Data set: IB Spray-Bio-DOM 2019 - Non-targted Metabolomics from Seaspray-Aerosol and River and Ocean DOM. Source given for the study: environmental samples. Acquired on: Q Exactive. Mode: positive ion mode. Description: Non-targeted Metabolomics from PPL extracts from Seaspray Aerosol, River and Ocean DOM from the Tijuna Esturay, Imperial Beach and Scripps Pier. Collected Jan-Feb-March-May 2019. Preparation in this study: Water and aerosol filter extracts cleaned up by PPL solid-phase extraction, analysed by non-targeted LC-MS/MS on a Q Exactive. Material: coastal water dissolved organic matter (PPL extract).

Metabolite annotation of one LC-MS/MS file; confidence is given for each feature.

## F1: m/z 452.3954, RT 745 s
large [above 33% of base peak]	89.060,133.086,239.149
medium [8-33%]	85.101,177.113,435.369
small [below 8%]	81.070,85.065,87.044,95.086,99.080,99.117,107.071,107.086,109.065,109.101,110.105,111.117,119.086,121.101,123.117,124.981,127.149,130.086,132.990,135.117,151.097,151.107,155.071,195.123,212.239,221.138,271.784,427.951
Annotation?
Ion C24H54NO6+, likely [M+NH4]+ of C24H50O6; structure open. Likely class: Organooxygen compounds.
Peak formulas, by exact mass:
- 435.369: C24H51O6+ loss of NH3
- 239.149: C10H23O6+
- 195.123: C8H19O5+
- 151.097: C6H15O4+
- 107.071: C4H11O3+
- 85.101: C6H13+
Ranked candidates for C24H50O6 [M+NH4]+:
- CCCCCCCCCCCCCCOCCOCCOCCOCCOCCO (0.54)
- none of these (0.46)

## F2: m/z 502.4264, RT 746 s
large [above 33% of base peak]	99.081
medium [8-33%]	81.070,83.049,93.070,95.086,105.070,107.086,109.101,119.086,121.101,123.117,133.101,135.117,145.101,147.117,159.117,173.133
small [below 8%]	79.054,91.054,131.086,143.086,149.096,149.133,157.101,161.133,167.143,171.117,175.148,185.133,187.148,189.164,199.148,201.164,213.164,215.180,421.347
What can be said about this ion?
Ion C32H56NO3+, likely [M+NH4]+ of C32H52O3; structure open.
Peak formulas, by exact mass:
- 421.347: C30H45O+ loss of C2H11NO2
- 215.180: C16H23+
- 213.164: C16H21+
- 201.164: C15H21+
- 199.148: C15H19+
- 189.164: C14H21+
- 187.148: C14H19+
- 185.133: C14H17+
- 175.148: C13H19+
- 173.133: C13H17+
- 171.117: C13H15+
- 167.143: C11H19O+
- 161.133: C12H17+
- 159.117: C12H15+
- 157.101: C12H13+
- 149.133: C11H17+
- 149.096: C10H13O+
- 147.117: C11H15+
- 145.101: C11H13+
- 143.086: C11H11+
- 135.117: C10H15+
- 131.086: C10H11+
- 123.117: C9H15+
- 121.101: C9H13+
- 119.086: C9H11+
- 109.101: C8H13+
- 107.086: C8H11+
- 105.070: C8H9+
- 99.081: C6H11O+
- 95.086: C7H11+
- 93.070: C7H9+
- 91.054: C7H7+
- 83.049: C5H7O+
- 81.070: C6H9+
- 79.054: C6H7+

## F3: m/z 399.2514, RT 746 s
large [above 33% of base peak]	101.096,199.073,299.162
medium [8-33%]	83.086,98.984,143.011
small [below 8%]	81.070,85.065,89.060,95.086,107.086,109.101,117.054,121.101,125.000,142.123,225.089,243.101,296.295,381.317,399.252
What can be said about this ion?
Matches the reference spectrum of Tri(butoxyethyl)phosphate. Formula C18H39O7P, ion [M+H]+, structure CCCCOCCOP(=O)(OCCOCCCC)OCCOCCCC. Class: Organic acids and derivatives > Organic phosphoric acids and derivatives.
Peak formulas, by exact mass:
- 399.252: C18H40O7P+ (precursor)
- 299.162: C12H28O6P+ from *OP(=O)(OCCOCCCC)OCCOCCCC
- 225.089: C8H18O5P+ loss of C10H22O2
- 199.073: C6H16O5P+
- 143.011: C2H8O5P+
- 125.000: C2H6O4P+
- 101.096: C6H13O+ from *CCOCCCC
- 98.984: H4O4P+
- 83.086: C6H11+

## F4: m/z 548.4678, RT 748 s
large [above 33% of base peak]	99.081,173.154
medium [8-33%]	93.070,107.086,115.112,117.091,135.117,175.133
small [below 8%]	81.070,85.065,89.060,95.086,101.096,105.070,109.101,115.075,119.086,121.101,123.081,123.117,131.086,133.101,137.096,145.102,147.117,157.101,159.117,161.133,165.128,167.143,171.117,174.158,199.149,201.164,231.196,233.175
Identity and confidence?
Ion formula probably C34H62NO4+.
Peak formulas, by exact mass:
- 233.175: C12H25O4+
- 231.196: C13H27O3+
- 175.133: C9H19O3+
- 173.154: C10H21O2+
- 147.117: C11H15+
- 145.102: C11H13+
- 135.117: C10H15+
- 119.086: C9H11+
- 117.091: C6H13O2+
- 115.112: C7H15O+
- 115.075: C6H11O2+
- 109.101: C8H13+
- 107.086: C8H11+
- 105.070: C8H9+
- 101.096: C6H13O+
- 99.081: C6H11O+
- 95.086: C7H11+
- 93.070: C7H9+
- 85.065: C5H9O+
- 81.070: C6H9+

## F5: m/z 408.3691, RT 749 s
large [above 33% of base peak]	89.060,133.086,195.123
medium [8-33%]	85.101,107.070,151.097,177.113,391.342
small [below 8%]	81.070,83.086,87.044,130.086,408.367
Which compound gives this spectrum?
Ion C22H50NO5+, likely [M+NH4]+ of C22H46O5; structure open. Likely class: Organooxygen compounds.
Peak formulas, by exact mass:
- 408.367: C22H50NO5+ (precursor)
- 391.342: C22H47O5+ loss of NH3
- 195.123: C8H19O5+
- 151.097: C6H15O4+
- 107.070: C4H11O3+
- 85.101: C6H13+
Ranked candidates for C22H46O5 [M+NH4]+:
- 2-[2-[2-(2-tetradecoxyethoxy)ethoxy]ethoxy]ethanol, CCCCCCCCCCCCCCOCCOCCOCCOCCO (0.61)
- none of these (0.39)

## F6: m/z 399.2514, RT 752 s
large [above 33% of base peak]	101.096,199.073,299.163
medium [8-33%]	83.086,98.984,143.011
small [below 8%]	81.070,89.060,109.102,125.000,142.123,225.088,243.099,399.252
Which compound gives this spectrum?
C18H39O7P, seen as [M+H]+. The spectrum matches Tri(butoxyethyl)phosphate, CCCCOCCOP(=O)(OCCOCCCC)OCCOCCCC (MSI level 2). Compound class: Organic acids and derivatives > Organic phosphoric acids and derivatives.
Peak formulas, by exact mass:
- 399.252: C18H40O7P+ (precursor)
- 299.163: C12H28O6P+ from *OP(=O)(OCCOCCCC)OCCOCCCC
- 243.099: C8H20O6P+ loss of C10H20O
- 225.088: C8H18O5P+ loss of C10H22O2
- 199.073: C6H16O5P+
- 143.011: C2H8O5P+
- 125.000: C2H6O4P+
- 101.096: C6H13O+ from *CCOCCCC
- 98.984: H4O4P+
- 83.086: C6H11+

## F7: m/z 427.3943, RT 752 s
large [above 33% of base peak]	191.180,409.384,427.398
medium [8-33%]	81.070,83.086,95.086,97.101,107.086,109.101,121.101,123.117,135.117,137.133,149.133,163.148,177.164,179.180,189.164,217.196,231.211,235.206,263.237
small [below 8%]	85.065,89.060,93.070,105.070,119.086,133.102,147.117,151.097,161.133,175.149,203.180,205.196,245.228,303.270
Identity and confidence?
Ion C30H51O+, likely [M+H]+ of C30H50O; structure open.
Peak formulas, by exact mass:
- 427.398: C30H51O+ (precursor)
- 409.384: C30H49+ loss of H2O
- 263.237: C18H31O+ loss of C12H20
- 245.228: C18H29+ loss of C12H22O
- 235.206: C16H27O+ loss of C14H24
- 231.211: C17H27+ loss of C13H24O
- 217.196: C16H25+
- 205.196: C15H25+
- 203.180: C15H23+
- 191.180: C14H23+
- 189.164: C14H21+
- 179.180: C13H23+
- 177.164: C13H21+
- 175.149: C13H19+
- 163.148: C12H19+
- 161.133: C12H17+
- 149.133: C11H17+
- 147.117: C11H15+
- 137.133: C10H17+
- 135.117: C10H15+
- 123.117: C9H15+
- 121.101: C9H13+
- 109.101: C8H13+
- 107.086: C8H11+
- 97.101: C7H13+
- 95.086: C7H11+
- 93.070: C7H9+
- 85.065: C5H9O+
- 83.086: C6H11+
- 81.070: C6H9+

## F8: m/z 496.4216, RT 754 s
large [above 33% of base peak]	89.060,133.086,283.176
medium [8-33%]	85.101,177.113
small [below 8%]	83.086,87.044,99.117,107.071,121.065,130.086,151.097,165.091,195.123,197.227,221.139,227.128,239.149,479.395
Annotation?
Ion C26H58NO7+, likely [M+NH4]+ of C26H54O7; structure open.
Peak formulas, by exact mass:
- 479.395: C26H55O7+ loss of NH3
- 283.176: C12H27O7+
- 239.149: C10H23O6+
- 227.128: C12H19O4+
- 195.123: C8H19O5+
- 85.101: C6H13+
Ranked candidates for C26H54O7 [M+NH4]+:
- 3,6,9,12,15,18-Hexaoxadotriacontan-1-ol, CCCCCCCCCCCCCCOCCOCCOCCOCCOCCOCCO (0.30)
- CCCCCCCCCCCCC(C)OCCOCCOCCOCCOCCOCCO (in silico) (0.07)
- none of these (0.63)
